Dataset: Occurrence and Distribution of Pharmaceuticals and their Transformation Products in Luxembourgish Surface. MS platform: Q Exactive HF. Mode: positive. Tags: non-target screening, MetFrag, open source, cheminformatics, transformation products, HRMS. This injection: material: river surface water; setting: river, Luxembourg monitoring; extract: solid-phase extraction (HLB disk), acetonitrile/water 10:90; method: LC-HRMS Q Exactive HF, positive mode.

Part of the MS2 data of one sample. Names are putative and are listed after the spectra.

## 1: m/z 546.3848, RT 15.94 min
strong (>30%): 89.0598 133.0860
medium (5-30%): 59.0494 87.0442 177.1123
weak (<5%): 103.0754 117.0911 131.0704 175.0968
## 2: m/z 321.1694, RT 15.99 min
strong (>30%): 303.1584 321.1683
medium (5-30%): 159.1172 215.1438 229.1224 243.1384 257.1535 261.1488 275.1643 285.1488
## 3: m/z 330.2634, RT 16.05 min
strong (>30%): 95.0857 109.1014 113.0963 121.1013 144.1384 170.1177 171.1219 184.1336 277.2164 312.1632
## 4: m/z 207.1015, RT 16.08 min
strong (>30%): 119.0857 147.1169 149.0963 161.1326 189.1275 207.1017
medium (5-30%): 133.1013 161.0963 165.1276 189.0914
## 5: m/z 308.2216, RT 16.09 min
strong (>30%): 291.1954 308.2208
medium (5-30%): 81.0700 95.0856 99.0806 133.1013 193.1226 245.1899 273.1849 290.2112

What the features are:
1 (546.3848): Ion C25H56NO11+, likely [M+NH4]+ of C25H52O11; structure open. Likely class: Organooxygen compounds.
Peak formulas, by exact mass: 177.1123 = C8H17O4+ | 133.0860 = C6H13O3+ | 89.0598 = C4H9O2+ | 87.0442 = C4H7O2+ | 59.0494 = C3H7O+
Ranked candidates for C25H52O11 [M+NH4]+: 0.11 CC(CO)OCC(C)OCC(C)OCC(C)OCC(C)OCCOCCOCCOCCOCCO (in silico) | 0.05 CC(O)COC(C)COC(C)COC(C)COC(C)COCCOCCOCCOCCOCCO (in silico) | 0.84 other
2 (321.1694): Ion C18H25O5+, likely [M+H]+ of C18H24O5; structure open. Estimated probability 0.70.
Peak formulas, by exact mass: 321.1683 = C18H25O5+ precursor | 303.1584 = C18H23O4+ (H2O lost) | 285.1488 = C18H21O3+ (2 H2O lost) | 275.1643 = C17H23O3+ (CH2O2 lost) | 261.1488 = C16H21O3+ (C2H4O2 lost) | 257.1535 = C17H21O2+ (CH2O2 + H2O lost) | 243.1384 = C16H19O2+ (C2H6O3 lost) | 229.1224 = C15H17O2+ (C3H8O3 lost) | 215.1438 = C15H19O+ | 159.1172 = C12H15+
3 (330.2634): Ion formula C18H36NO4+; adduct and structure open.
Peak formulas, by exact mass: 277.2164 = C18H29O2+ (2 H2O + NH3 lost) | 184.1336 = C10H18NO2+ | 170.1177 = C9H16NO2+ | 121.1013 = C9H13+ | 113.0963 = C7H13O+ | 109.1014 = C8H13+ | 95.0857 = C7H11+
4 (207.1015): Ion formula C12H15O3+; adduct and structure open. Estimated probability 0.99.
Peak formulas, by exact mass: 207.1017 = C12H15O3+ precursor | 189.0914 = C12H13O2+ (H2O lost) | 161.0963 = C11H13O+ (CH2O2 lost) | 149.0963 = C10H13O+ (C2H2O2 lost) | 133.1013 = C10H13+ (C2H2O3 lost) | 119.0857 = C9H11+ (C3H4O3 lost)
5 (308.2216): Ion formula C18H30NO3+; adduct and structure open. Estimated probability 0.96.
Peak formulas, by exact mass: 308.2208 = C18H30NO3+ precursor | 291.1954 = C18H27O3+ (NH3 lost) | 290.2112 = C18H28NO2+ (H2O lost) | 273.1849 = C18H25O2+ (H2O + NH3 lost) | 245.1899 = C17H25O+ (CH5NO2 lost) | 193.1226 = C12H17O2+ | 133.1013 = C10H13+ | 99.0806 = C6H11O+ | 95.0856 = C7H11+ | 81.0700 = C6H9+
